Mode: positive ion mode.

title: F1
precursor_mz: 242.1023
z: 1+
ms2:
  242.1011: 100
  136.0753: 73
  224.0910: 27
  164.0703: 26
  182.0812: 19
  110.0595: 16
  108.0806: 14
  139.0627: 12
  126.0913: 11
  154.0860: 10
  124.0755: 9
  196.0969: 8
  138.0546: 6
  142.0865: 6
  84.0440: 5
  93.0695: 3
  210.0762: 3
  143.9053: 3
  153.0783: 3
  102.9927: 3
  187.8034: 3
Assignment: Fragments: 224.0910 C11H14NO4+, 182.0812 C9H12NO3+, 164.0703 C9H10NO2+, 136.0753 C8H10NO+, 110.0595 C6H8NO+, 108.0806 C7H10N+. Ion C11H16NO5+, likely [M+H]+ of C11H15NO5; structure open. Confidence 0.86. Retention 180 s.

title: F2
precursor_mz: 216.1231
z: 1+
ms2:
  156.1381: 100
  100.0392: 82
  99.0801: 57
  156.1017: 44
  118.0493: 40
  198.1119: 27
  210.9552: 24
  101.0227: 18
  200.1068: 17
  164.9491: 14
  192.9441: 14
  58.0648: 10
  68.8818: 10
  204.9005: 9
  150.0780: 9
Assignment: Ion formula C10H18NO4+; adduct and structure open. Confidence 0.97. Retention 226 s.

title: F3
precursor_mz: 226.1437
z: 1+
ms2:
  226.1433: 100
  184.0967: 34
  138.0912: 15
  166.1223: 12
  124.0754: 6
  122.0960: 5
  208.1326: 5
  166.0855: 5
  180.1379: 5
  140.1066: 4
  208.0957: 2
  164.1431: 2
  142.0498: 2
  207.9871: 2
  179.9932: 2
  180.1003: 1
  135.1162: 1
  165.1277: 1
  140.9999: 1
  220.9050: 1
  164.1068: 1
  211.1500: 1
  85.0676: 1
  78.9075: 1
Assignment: Assigned ions: 184.0967 C9H14NO3+, 138.0912 C8H12NO+. Ion C12H20NO3+, likely [M+H]+ of C12H19NO3; structure open. Confidence 0.86. Retention 245 s.

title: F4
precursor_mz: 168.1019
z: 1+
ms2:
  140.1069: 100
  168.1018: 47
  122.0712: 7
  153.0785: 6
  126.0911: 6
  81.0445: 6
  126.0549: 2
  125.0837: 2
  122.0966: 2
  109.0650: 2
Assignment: Fragment formulas: 140.1069 C8H14NO+, 126.0911 C7H12NO+. Ion formula C9H14NO2+; adduct and structure open. Confidence 0.99. Retention 258 s.

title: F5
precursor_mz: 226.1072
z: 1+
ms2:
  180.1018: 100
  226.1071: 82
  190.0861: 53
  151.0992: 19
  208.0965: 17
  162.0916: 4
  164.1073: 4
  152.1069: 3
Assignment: Fragment formulas: 190.0861 C11H12NO2+, 180.1018 C10H14NO2+. Ion C11H16NO4+, likely [M+H]+ of C11H15NO4; structure open. Confidence 0.99. Retention 309 s.

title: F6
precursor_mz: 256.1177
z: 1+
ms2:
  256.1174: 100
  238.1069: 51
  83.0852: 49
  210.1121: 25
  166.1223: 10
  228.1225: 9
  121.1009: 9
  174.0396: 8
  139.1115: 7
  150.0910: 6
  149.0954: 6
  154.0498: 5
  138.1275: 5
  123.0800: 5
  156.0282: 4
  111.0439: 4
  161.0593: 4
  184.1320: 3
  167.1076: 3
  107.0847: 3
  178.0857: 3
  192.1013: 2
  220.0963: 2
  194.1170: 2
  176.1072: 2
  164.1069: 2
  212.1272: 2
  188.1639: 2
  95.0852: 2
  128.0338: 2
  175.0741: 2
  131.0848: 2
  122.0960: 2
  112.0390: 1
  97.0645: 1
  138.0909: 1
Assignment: Assigned ions: 238.1069 C12H16NO4+, 210.1121 C11H16NO3+, 166.1223 C10H16NO+, 83.0852 C6H11+. Ion formula C12H18NO5+; adduct and structure open. Confidence 1.00. Retention 330 s.

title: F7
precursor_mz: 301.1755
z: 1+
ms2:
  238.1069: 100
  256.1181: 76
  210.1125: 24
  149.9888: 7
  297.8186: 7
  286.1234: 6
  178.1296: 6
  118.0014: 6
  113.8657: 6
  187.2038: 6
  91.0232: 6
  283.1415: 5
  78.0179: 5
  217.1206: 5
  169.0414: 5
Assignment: Fragments: 256.1181 C12H18NO5+, 238.1069 C12H16NO4+. Ion formula C14H25N2O5+; adduct and structure open. Confidence 0.98. Retention 338 s.

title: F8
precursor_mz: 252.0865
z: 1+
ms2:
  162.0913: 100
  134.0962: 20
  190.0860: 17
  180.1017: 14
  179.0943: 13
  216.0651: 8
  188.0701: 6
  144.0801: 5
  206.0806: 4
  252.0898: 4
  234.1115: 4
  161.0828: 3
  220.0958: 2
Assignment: Ion C12H14NO5+, likely [M+H]+ of C12H13NO5; structure open. Confidence 0.95. Retention 345 s.

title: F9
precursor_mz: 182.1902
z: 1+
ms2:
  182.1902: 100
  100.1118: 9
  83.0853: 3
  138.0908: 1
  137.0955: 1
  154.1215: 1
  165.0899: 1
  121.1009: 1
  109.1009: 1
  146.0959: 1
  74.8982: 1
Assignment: Main product ions: 100.1118 C6H14N+, 83.0853 C6H11+. Ion formula C12H24N+; adduct and structure open. Confidence 1.00. Retention 357 s.

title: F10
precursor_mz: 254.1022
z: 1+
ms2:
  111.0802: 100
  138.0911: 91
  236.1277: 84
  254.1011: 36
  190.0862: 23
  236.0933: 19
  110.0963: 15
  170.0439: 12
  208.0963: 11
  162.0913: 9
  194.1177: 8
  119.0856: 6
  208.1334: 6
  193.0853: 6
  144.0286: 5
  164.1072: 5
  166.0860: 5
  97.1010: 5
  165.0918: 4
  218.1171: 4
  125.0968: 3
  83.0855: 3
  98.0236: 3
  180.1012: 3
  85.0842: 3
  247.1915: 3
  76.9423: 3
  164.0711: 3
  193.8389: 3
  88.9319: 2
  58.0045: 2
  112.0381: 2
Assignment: Peaks explained: 190.0862 C11H12NO2+, 138.0911 C8H12NO+, 111.0802 C7H11O+, 110.0963 C7H12N+. Ion formula C12H16NO5+; adduct and structure open. Confidence 0.94. Retention 360 s.

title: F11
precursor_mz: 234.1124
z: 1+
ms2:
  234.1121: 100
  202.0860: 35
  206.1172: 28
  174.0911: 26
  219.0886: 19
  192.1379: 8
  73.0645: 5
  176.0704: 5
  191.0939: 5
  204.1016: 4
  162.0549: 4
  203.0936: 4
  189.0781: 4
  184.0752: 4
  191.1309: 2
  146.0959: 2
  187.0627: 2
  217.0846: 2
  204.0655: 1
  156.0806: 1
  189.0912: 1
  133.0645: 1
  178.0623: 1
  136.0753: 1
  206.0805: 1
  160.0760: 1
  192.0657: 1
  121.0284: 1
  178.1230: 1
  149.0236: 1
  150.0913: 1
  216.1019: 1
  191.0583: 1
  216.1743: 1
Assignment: Ion formula C13H16NO3+; adduct and structure open. Confidence 1.00. Retention 383 s.

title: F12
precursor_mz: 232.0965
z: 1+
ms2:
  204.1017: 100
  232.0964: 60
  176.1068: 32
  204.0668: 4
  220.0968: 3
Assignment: Best ion formula, uncertain: C13H14NO3+. Confidence 0.54. Retention 457 s.

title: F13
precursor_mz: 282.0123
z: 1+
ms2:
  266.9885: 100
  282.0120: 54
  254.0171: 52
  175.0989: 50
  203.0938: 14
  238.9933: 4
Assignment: Ion C12H13BrNO2+, likely [M+H]+ of C12H12BrNO2; structure open. Likely class: Indoles and derivatives. Confidence 0.99. Retention 465 s.

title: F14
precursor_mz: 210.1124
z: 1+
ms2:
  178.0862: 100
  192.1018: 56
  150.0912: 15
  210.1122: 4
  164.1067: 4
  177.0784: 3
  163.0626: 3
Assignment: Fragments: 192.1018 C11H14NO2+, 178.0862 C10H12NO2+. Ion C11H16NO3+, likely [M+H]+ of C11H15NO3; structure open. Confidence 0.81. Retention 489 s.

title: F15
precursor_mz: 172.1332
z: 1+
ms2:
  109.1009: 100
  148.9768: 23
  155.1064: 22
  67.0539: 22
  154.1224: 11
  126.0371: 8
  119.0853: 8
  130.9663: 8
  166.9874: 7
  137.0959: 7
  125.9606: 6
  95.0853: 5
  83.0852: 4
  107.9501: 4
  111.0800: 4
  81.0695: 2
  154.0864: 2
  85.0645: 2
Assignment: Ion formula C9H18NO2+; adduct and structure open. Likely class: Lactones. Confidence 1.00. Retention 520 s.

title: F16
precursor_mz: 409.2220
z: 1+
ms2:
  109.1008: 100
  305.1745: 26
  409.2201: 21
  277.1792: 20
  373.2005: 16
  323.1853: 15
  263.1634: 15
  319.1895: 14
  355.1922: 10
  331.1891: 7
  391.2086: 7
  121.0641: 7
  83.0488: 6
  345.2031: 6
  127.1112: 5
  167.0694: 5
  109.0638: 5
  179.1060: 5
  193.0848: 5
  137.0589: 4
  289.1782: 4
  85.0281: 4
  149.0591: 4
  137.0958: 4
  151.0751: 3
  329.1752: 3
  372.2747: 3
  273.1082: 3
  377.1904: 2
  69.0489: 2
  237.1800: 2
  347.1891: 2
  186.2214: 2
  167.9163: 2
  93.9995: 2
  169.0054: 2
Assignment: Ion formula C22H33O7+; adduct and structure open. Confidence 0.97. Retention 525 s.

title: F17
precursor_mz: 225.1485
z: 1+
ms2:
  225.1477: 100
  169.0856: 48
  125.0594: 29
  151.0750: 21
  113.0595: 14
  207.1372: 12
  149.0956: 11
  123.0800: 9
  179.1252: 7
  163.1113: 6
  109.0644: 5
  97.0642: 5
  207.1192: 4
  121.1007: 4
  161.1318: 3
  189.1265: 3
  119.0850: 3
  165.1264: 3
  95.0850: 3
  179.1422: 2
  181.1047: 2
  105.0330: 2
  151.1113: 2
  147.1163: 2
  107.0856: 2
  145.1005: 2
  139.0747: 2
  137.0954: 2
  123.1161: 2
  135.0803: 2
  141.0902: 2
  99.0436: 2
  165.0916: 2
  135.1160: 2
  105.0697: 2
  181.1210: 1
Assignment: Ion formula C13H21O3+; adduct and structure open. Confidence 1.00. Retention 527 s.

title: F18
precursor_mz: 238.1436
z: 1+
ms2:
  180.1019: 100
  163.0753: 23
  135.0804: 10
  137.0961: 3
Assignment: Ion formula C13H20NO3+; adduct and structure open. Confidence 0.99. Retention 559 s.

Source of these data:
Source given for the study: environmental samples
Mass spectrometer: Q Exactive
Preparation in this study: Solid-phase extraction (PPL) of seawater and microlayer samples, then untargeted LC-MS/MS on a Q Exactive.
This injection: extract: solid-phase extraction (PPL); setting: seaspray mesocosm; material: filter
Project: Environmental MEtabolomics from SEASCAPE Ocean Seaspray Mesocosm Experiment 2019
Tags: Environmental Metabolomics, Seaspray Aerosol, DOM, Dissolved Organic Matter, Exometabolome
